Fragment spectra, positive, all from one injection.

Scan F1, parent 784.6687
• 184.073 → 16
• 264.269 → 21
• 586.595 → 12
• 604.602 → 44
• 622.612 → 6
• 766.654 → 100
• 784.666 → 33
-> Ion C46H90NO8+, likely [M+H]+ of C46H89NO8; structure open. Class: Sphingolipids. Observed at 7.9 min.
Peak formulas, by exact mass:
184.073 = C9H12O4+•
264.269 = C18H34N+
586.595 = C40H76NO+
604.602 = C40H78NO2+
622.612 = C40H80NO3+
766.654 = C46H88NO7+
784.666 = precursor

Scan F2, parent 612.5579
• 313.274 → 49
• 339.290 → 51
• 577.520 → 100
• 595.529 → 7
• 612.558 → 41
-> Lipid: DG 16:0_18:1 (C37H70O5, [M+NH4]+). Chain lengths come from the fragments; sn-positions and double-bond positions are open. Observed at 7.9 min.
Peak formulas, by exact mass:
313.274 = C19H37O3+
339.290 = C21H39O3+
577.520 = C37H69O4+
595.529 = C37H71O5+
612.558 = precursor

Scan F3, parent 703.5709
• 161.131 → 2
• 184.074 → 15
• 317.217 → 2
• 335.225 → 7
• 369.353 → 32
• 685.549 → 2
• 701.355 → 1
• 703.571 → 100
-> Unknown. Observed at 8.0 min.

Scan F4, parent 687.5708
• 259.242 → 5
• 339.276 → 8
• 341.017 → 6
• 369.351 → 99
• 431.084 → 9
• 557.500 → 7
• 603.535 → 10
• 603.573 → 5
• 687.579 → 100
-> Unassigned. Observed at 8.0 min.

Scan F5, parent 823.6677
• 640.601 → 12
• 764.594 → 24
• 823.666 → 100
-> Ion C46H93N2NaO6P+, likely [M+Na]+ of C46H93N2O6P; structure open. Class: Sphingolipids. Observed at 8.1 min.
Peak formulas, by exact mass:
764.594 = C43H84NNaO6P+
823.666 = precursor

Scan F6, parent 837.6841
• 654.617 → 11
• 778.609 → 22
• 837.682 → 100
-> Lipid SM 42:1;O2 (C47H95N2O6P, [M+Na]+); chains and positions are not fixed. Observed at 8.4 min.
Peak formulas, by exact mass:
778.609 = C44H86NNaO6P+
837.682 = precursor

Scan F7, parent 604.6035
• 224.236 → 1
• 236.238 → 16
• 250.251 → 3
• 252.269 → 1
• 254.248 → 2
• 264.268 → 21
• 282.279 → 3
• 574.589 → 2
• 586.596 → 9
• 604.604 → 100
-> Composition C40H78NO2+; not identified further. Class: Sphingolipids. Observed at 8.5 min.
Peak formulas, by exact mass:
224.236 = C15H30N+
236.238 = C16H30N+
250.251 = C17H32N+
252.269 = C17H34N+
254.248 = C16H32NO+
264.268 = C18H34N+
282.279 = C18H36NO+
574.589 = C39H76NO+
586.596 = C40H76NO+
604.604 = precursor

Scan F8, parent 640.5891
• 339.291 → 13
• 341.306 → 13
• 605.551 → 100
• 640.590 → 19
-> Ion C39H78NO5+, likely [M+NH4]+ of C39H74O5; structure open. Class: Glycerolipids. Observed at 8.5 min.
Peak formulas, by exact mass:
339.291 = C21H39O3+
341.306 = C21H41O3+
605.551 = C39H73O4+
640.590 = precursor

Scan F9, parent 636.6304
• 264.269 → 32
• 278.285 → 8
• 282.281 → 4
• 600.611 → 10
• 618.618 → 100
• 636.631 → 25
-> Lipid: Cer 18:1;O2/23:0 (C41H81NO3, [M+H]+). Observed at 8.6 min.
Peak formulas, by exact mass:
264.269 = C18H34N+
278.285 = C19H36N+
282.281 = C18H36NO+
600.611 = C41H78NO+
618.618 = C41H80NO2+
636.631 = precursor

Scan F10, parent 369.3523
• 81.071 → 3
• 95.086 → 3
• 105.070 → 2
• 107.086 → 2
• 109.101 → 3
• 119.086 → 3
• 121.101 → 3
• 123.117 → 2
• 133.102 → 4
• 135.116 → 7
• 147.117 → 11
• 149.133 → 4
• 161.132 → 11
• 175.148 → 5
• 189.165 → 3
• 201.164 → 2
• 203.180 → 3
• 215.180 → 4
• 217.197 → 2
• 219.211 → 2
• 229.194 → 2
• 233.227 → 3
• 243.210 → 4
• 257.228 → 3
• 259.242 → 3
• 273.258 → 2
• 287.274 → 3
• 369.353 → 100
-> Composition C27H45+; not identified further. Class: Steroids and steroid derivatives. Possibly formed in the source. Observed at 8.7 min.
Peak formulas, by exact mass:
95.086 = C7H11+
105.070 = C8H9+
107.086 = C8H11+
109.101 = C8H13+
119.086 = C9H11+
121.101 = C9H13+
123.117 = C9H15+
133.102 = C10H13+
135.116 = C10H15+
147.117 = C11H15+
149.133 = C11H17+
161.132 = C12H17+
175.148 = C13H19+
189.165 = C14H21+
201.164 = C15H21+
203.180 = C15H23+
215.180 = C16H23+
219.211 = C16H27+
229.194 = C17H25+
233.227 = C17H29+
243.210 = C18H27+
257.228 = C19H29+
259.242 = C19H31+
273.258 = C20H33+
287.274 = C21H35+
369.353 = precursor

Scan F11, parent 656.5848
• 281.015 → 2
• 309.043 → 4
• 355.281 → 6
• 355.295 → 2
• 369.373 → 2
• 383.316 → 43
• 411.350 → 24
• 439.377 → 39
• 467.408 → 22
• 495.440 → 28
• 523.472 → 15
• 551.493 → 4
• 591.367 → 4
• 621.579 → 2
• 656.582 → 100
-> Lipid: TG 36:0 (C39H74O6, [M+NH4]+). Sum composition; the individual chains are not resolved. Observed at 8.7 min.
Peak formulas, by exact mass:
369.373 = C24H49O2+
383.316 = C23H43O4+
411.350 = C25H47O4+
439.377 = C27H51O4+
467.408 = C29H55O4+
495.440 = C31H59O4+
523.472 = C33H63O4+
656.582 = precursor

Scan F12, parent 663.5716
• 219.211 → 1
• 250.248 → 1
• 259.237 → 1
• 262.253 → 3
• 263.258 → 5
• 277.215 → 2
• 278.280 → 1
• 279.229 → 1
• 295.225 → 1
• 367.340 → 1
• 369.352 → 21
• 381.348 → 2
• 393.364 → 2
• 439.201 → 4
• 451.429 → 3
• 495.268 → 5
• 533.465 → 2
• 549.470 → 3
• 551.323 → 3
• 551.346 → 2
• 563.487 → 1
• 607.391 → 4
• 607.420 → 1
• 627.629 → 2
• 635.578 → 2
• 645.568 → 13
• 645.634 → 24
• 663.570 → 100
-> No confident match or formula. Observed at 8.8 min.

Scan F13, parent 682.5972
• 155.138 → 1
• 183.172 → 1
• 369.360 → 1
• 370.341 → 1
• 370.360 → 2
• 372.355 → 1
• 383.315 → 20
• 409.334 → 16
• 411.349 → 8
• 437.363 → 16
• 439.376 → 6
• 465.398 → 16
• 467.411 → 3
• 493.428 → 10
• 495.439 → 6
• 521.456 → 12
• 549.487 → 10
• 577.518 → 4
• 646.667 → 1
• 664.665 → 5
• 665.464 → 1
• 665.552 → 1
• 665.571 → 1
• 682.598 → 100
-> Lipid: TG 38:1 (C41H76O6, [M+NH4]+). Observed at 8.8 min.
Peak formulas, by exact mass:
383.315 = C23H43O4+
409.334 = C25H45O4+
411.349 = C25H47O4+
437.363 = C27H49O4+
439.376 = C27H51O4+
467.411 = C29H55O4+
493.428 = C31H57O4+
495.439 = C31H59O4+
521.456 = C33H61O4+
549.487 = C35H65O4+
577.518 = C37H69O4+
665.571 = C41H77O6+
682.598 = precursor

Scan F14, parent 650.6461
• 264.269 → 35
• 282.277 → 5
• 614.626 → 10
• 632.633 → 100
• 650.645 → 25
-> Level 3: Cer 18:1;O2/24:0 | C42H83NO3 | [M+H]+. Double-bond positions are not determined. Observed at 9.0 min.
Peak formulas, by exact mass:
264.269 = C18H34N+
614.626 = C42H80NO+
632.633 = C42H82NO2+
650.645 = precursor

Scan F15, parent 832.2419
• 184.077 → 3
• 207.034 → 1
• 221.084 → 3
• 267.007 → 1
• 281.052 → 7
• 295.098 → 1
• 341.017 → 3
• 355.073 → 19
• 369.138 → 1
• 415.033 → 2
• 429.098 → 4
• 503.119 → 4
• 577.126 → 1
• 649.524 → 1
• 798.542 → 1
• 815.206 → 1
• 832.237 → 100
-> No annotation. Observed at 9.0 min.

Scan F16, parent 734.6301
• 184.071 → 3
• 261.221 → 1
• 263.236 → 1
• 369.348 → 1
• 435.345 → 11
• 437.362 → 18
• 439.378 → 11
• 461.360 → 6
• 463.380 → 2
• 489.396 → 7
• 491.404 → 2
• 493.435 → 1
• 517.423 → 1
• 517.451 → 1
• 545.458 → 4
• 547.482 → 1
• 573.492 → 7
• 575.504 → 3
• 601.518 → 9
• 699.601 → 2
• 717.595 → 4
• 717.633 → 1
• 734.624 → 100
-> [M+NH4]+ of TG 42:3, C45H80O6 (rule-based lipid annotation). Sum composition; the individual chains are not resolved. Observed at 9.0 min.
Peak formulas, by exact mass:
261.221 = C18H29O+
263.236 = C18H31O+
435.345 = C27H47O4+
437.362 = C27H49O4+
439.378 = C27H51O4+
461.360 = C29H49O4+
463.380 = C29H51O4+
489.396 = C31H53O4+
517.423 = C33H57O4+
545.458 = C35H61O4+
575.504 = C37H67O4+
601.518 = C39H69O4+
734.624 = precursor

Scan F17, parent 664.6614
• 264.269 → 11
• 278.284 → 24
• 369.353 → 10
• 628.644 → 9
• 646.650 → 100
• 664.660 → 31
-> Ion C43H86NO3+, likely [M+H]+ of C43H85NO3; structure open. Class: Sphingolipids. Observed at 9.1 min.
Peak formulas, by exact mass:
264.269 = C18H34N+
278.284 = C19H36N+
646.650 = C43H84NO2+
664.660 = precursor

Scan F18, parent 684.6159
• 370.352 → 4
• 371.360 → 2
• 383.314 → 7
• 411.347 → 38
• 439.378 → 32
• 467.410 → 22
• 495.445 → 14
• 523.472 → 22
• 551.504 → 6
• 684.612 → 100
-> triacylglycerol; TG 38:0; C41H78O6; [M+NH4]+. Sum composition; the individual chains are not resolved. Observed at 9.1 min.
Peak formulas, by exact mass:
383.314 = C23H43O4+
411.347 = C25H47O4+
439.378 = C27H51O4+
467.410 = C29H55O4+
523.472 = C33H63O4+
551.504 = C35H67O4+
684.612 = precursor

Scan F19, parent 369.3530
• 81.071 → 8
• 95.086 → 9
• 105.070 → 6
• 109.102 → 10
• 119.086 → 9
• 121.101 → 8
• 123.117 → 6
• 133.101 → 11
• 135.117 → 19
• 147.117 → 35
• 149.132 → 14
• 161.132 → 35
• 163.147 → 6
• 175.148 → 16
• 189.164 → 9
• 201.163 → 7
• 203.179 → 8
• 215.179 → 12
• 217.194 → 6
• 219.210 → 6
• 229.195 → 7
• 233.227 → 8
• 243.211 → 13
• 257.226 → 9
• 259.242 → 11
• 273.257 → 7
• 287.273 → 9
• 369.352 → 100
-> Composition C27H45+; not identified further. Class: Steroids and steroid derivatives. Observed at 9.2 min.
Peak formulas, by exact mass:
95.086 = C7H11+
105.070 = C8H9+
109.102 = C8H13+
119.086 = C9H11+
121.101 = C9H13+
123.117 = C9H15+
133.101 = C10H13+
135.117 = C10H15+
147.117 = C11H15+
149.132 = C11H17+
161.132 = C12H17+
163.147 = C12H19+
175.148 = C13H19+
189.164 = C14H21+
201.163 = C15H21+
203.179 = C15H23+
215.179 = C16H23+
217.194 = C16H25+
219.210 = C16H27+
229.195 = C17H25+
233.227 = C17H29+
243.211 = C18H27+
257.226 = C19H29+
259.242 = C19H31+
273.257 = C20H33+
287.273 = C21H35+
369.352 = precursor

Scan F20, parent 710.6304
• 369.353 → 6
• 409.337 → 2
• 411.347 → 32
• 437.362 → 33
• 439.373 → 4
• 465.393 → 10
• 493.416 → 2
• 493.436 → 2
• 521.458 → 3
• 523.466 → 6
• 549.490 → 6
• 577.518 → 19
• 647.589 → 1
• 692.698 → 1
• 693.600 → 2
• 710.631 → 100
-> triacylglycerol; TG 40:1; C43H80O6; [M+NH4]+. Observed at 9.2 min.
Peak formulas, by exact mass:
369.353 = C27H45+
411.347 = C25H47O4+
437.362 = C27H49O4+
465.393 = C29H53O4+
521.458 = C33H61O4+
549.490 = C35H65O4+
577.518 = C37H69O4+
693.600 = C43H81O6+
710.631 = precursor

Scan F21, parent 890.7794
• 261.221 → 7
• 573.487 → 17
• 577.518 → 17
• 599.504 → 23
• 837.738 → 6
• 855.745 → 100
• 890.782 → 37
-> Ion C55H104NO7+, likely [M+NH4]+ of C55H100O7; structure open. Class: Glycerolipids. Observed at 9.2 min.
Peak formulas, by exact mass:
261.221 = C18H29O+
573.487 = C37H65O4+
577.518 = C37H69O4+
837.738 = C55H97O5+
855.745 = C55H99O6+
890.782 = precursor

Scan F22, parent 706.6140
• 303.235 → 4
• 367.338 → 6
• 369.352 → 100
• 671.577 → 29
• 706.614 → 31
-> Lipid CE 20:4;O (C47H76O3, [M+NH4]+); chains and positions are not fixed. Observed at 9.3 min.
Peak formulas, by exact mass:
367.338 = C27H43+
369.352 = C27H45+
671.577 = C47H75O2+
706.614 = precursor

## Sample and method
Organism: Homo sapiens
Material: plasma
Study: Metabolomics Workbench ST000708 - GNPS - Metabolic effects of weight reduction of very low energy diet vs dietary counseling
Repository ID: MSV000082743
